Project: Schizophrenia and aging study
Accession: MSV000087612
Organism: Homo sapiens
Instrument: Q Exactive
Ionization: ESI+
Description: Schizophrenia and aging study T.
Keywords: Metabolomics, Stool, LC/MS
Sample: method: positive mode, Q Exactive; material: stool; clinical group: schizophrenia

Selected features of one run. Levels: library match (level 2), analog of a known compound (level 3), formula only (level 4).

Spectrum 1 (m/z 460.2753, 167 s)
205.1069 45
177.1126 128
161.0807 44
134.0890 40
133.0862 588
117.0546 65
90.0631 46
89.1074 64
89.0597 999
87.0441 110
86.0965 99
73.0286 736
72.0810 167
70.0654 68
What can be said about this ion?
C19H42NO11+; most likely C19H38O11 as [M+NH4]+. No structure assigned. Class: Carboxylic acids and derivatives.
Structure candidates for C19H38O11 [M+NH4]+, most likely first: O=COCCOCCOCCOCCOCCOCCOCCOCCOCCO (in silico), p=0.21; other, p=0.79

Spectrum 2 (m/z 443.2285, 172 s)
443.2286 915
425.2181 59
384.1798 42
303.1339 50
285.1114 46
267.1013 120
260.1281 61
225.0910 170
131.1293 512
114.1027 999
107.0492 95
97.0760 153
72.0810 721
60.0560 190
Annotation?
C23H31N4O5+; most likely C23H30N4O5 as [M+H]+. No structure assigned.

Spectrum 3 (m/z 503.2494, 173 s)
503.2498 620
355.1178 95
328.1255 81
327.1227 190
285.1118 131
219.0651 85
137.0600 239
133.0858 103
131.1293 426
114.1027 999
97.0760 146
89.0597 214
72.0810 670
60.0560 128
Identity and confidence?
C25H35N4O7+; most likely C25H34N4O7 as [M+H]+. No structure assigned.

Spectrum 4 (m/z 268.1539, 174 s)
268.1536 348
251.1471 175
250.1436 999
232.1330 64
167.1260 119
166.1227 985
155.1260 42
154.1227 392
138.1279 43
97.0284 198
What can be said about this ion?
C14H22NO4+; most likely C14H21NO4 as [M+H]+. No structure assigned.

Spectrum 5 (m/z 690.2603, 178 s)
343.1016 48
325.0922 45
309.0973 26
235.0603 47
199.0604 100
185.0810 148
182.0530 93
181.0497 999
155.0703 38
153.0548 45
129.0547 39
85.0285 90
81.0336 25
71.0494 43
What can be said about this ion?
C30H44NO17+; most likely C30H40O17 as [M+NH4]+. No structure assigned. Class: Tannins.
Structure candidates for C30H40O17 [M+NH4]+, most likely first: COc1cc(OC)c(OC2OC(COC(=O)c3cc(OC)c(OC4OC(C)C(O)C(O)C4O)c(OC)c3)C(O)C(O)C2O)c(OC)c1 (in silico), p=0.07; COc1cc(OC2OC(COC(=O)c3cc(OC)c(OC4OC(C)C(O)C(O)C4O)c(OC)c3)C(O)C(O)C2O)cc(OC)c1OC (in silico), p=0.06; other, p=0.87

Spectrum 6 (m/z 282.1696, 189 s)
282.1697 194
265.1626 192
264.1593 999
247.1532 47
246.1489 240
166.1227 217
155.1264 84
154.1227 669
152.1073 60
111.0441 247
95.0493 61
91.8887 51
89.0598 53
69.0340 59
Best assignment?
C15H24NO4+; most likely C15H23NO4 as [M+H]+. No structure assigned.

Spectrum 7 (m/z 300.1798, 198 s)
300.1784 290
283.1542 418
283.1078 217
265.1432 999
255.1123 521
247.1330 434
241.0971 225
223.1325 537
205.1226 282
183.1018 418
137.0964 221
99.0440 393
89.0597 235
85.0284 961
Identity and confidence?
Level 3: CAR 8:2;O | C15H25NO5 | [M+H]+.

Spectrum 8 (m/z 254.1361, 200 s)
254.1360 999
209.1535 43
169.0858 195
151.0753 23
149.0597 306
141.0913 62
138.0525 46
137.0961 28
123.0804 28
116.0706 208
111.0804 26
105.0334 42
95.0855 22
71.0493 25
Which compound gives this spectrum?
Ion formula C11H21NNaO4+; adduct and structure open. This ion alone may not settle the call.

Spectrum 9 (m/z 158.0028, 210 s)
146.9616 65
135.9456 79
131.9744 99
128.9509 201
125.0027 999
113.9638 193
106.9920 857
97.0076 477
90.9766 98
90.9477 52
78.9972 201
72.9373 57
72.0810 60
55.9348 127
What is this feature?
Not annotated.

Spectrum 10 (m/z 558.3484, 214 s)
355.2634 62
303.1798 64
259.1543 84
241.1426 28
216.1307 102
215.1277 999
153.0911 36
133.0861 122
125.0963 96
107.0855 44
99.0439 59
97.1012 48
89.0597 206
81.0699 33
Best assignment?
C25H52NO12+; most likely C25H48O12 as [M+NH4]+. No structure assigned.
Structure candidates for C25H48O12 [M+NH4]+, most likely first: O=C(O)CCCCCCCC(=O)OCCOCCOCCOCCOCCOCCOCCOCCO (in silico), p=0.13; O=C(CCCCCCCC(=O)OCCOCCOCCOCCO)OCCOCCOCCOCCO (in silico), p=0.09; other, p=0.78

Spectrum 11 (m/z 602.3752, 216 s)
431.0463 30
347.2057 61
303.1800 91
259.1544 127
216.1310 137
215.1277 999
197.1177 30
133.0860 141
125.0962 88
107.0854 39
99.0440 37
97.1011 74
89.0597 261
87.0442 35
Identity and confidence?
C27H56NO13+; most likely C27H52O13 as [M+NH4]+. No structure assigned.
Structure candidates for C27H52O13 [M+NH4]+, most likely first: O=C(O)CCCCCCCC(=O)OCCOCCOCCOCCOCCOCCOCCOCCOCCO (in silico), p=0.15; O=C(CCCCCCCC(=O)OCCOCCOCCOCCOCCO)OCCOCCOCCOCCO (in silico), p=0.07; other, p=0.78

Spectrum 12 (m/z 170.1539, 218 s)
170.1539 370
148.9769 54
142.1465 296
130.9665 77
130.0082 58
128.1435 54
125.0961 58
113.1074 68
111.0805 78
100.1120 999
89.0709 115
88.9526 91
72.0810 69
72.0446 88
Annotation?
Ion formula C10H20NO+; adduct and structure open.

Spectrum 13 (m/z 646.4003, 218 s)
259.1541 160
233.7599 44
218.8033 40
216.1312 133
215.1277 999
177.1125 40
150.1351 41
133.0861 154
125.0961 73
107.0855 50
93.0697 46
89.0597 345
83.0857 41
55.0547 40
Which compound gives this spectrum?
C29H60NO14+; most likely C29H56O14 as [M+NH4]+. No structure assigned.
Structure candidates for C29H56O14 [M+NH4]+, most likely first: O=C(O)CCCCCCCC(=O)OCCOCCOCCOCCOCCOCCOCCOCCOCCOCCO (in silico), p=0.16; other, p=0.84

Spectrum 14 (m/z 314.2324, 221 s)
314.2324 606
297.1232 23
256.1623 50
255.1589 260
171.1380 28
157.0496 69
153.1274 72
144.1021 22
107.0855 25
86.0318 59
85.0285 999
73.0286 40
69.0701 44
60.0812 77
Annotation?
Lipid: CAR 10:1 (C17H31NO4, [M+H]+).

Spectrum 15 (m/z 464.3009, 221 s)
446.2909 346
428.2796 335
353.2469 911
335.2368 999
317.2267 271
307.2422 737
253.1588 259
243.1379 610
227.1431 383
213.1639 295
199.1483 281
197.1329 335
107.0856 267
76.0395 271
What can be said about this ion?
C26H42NO6+; most likely C26H41NO6 as [M+H]+. No structure assigned. Class: Steroids and steroid derivatives.
Structure candidates for C26H41NO6 [M+H]+, most likely first: CC(CCC(=O)NCC(=O)O)C1CCC2C3C(O)CC4CC(O)CCC4(C)C3CC(=O)C12C (in silico), p=0.10; other, p=0.90

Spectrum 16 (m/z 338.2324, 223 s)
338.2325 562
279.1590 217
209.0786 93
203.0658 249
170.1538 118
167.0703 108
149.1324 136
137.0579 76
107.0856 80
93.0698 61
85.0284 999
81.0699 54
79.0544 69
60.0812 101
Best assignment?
Level 3: CAR 12:3 | C19H31NO4 | [M+H]+.

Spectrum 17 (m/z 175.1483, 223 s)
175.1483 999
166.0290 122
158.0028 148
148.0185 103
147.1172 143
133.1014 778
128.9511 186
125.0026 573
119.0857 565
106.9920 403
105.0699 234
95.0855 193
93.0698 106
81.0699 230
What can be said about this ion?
Ion formula C13H19+; adduct and structure open.

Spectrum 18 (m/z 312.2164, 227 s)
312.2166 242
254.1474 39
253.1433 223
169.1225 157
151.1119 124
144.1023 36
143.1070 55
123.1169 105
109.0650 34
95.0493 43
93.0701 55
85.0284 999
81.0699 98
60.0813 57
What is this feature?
[M+H]+ of CAR 10:2, C17H29NO4 (rule-based lipid annotation).

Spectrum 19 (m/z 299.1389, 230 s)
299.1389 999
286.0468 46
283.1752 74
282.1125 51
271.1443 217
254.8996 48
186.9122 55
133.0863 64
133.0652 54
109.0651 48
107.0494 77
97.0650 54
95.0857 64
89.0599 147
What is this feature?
Ion formula C17H19N2O3+; adduct and structure open.

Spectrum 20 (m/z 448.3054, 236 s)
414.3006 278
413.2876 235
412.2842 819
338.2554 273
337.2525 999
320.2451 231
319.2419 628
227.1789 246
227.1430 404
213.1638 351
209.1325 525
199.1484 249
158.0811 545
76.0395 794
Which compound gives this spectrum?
glycocholic acid, C26H43NO6, [M+H-H2O]+, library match (level 2). SMILES CC(CCC(=O)NCC(=O)O)C1CCC2C3C(O)CC4CC(O)CCC4(C)C3CC(O)C12C

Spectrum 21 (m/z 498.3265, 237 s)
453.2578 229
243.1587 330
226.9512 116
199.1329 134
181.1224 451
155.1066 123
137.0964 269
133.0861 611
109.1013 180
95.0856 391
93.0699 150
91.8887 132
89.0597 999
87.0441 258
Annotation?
C23H48NO10+; most likely C23H44O10 as [M+NH4]+. No structure assigned.

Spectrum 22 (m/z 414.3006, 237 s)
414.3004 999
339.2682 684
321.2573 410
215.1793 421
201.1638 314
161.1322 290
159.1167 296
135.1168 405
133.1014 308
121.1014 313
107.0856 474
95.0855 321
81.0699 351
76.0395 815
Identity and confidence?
Ion formula C26H40NO3+; adduct and structure open. Class: Steroids and steroid derivatives.

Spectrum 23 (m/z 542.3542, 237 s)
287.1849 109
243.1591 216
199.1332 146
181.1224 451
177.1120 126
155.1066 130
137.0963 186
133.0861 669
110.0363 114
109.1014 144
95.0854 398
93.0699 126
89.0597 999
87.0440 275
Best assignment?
C25H52NO11+; most likely C25H48O11 as [M+NH4]+. No structure assigned.

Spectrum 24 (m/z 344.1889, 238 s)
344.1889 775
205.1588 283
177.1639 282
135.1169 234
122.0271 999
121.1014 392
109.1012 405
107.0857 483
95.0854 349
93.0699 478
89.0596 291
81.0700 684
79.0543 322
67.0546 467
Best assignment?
Ion formula C17H30NO4S+; adduct and structure open. Class: Carboxylic acids and derivatives.

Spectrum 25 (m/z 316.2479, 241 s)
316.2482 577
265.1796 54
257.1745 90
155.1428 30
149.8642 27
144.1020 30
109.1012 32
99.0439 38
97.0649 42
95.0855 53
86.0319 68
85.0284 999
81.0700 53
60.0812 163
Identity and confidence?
[M+H]+ of CAR 10:0, C17H33NO4; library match, given at the level the spectrum supports.

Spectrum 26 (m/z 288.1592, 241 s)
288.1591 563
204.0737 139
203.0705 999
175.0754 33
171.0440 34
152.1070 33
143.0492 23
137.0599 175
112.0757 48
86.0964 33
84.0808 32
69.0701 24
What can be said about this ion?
Ion formula C17H22NO3+; adduct and structure open. Class: Phenols.

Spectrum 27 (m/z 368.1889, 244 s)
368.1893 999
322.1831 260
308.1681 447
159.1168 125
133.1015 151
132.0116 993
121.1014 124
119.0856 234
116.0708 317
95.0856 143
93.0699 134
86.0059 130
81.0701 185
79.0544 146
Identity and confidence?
C19H30NO4S+; most likely C19H29NO4S as [M+H]+. No structure assigned.

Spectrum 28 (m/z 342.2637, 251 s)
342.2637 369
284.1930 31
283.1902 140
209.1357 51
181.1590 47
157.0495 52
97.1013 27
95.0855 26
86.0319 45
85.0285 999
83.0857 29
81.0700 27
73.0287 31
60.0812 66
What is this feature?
Lipid: CAR 12:1 (C19H35NO4, [M+H]+). Double-bond position and branching are not determined.

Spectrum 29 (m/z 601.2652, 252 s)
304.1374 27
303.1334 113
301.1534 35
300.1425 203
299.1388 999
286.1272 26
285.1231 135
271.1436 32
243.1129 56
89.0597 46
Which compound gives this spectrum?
Ion formula C33H37N4O7+; adduct and structure open. Class: Tetrapyrroles and derivatives.

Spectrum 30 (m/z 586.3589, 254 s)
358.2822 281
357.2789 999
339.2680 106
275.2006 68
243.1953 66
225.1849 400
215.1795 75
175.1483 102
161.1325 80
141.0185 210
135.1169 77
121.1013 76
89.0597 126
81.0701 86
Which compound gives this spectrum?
C30H52NO10+; most likely C30H48O10 as [M+NH4]+. No structure assigned.
Structure candidates for C30H48O10 [M+NH4]+, most likely first: CC(CCC(=O)O)C1CCC2C3C(O)CC4CC(OC5OC(C(=O)O)C(O)C(O)C5O)CCC4(C)C3CCC12C, p=0.14; chenodeoxycholoyl-24-O-(beta-glucuronate), CC(CCC(=O)OC1OC(C(=O)O)C(O)C(O)C1O)C1CCC2C3C(O)CC4CC(O)CCC4(C)C3CCC12C, p=0.11; hyodeoxycholate 6-O-(beta-glucuronate), CC(CCC(=O)O)C1CCC2C3CC(OC4OC(C(=O)O)C(O)C(O)C4O)C4CC(O)CCC4(C)C3CCC12C, p=0.06; deoxycholic acid 3-glucuronide, CC(CCC(=O)O)C1CCC2C3CCC4CC(OC5OC(C(=O)O)C(O)C(O)C5O)CCC4(C)C3CC(O)C12C, p=0.05; other, p=0.64

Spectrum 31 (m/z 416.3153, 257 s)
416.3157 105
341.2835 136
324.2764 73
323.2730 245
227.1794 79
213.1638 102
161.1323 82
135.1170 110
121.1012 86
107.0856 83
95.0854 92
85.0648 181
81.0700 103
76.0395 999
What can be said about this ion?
Ion formula C26H42NO3+; adduct and structure open. Class: Steroids and steroid derivatives.

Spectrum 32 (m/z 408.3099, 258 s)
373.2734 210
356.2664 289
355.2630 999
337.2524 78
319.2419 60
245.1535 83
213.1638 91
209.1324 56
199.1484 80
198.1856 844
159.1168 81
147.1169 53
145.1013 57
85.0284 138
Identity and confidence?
Ion formula C24H42NO4+; adduct and structure open. Class: Steroids and steroid derivatives.

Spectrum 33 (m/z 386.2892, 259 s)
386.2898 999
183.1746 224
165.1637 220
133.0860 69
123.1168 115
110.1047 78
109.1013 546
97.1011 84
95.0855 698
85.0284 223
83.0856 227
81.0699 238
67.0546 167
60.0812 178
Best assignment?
Ion formula C21H40NO5+; adduct and structure open.
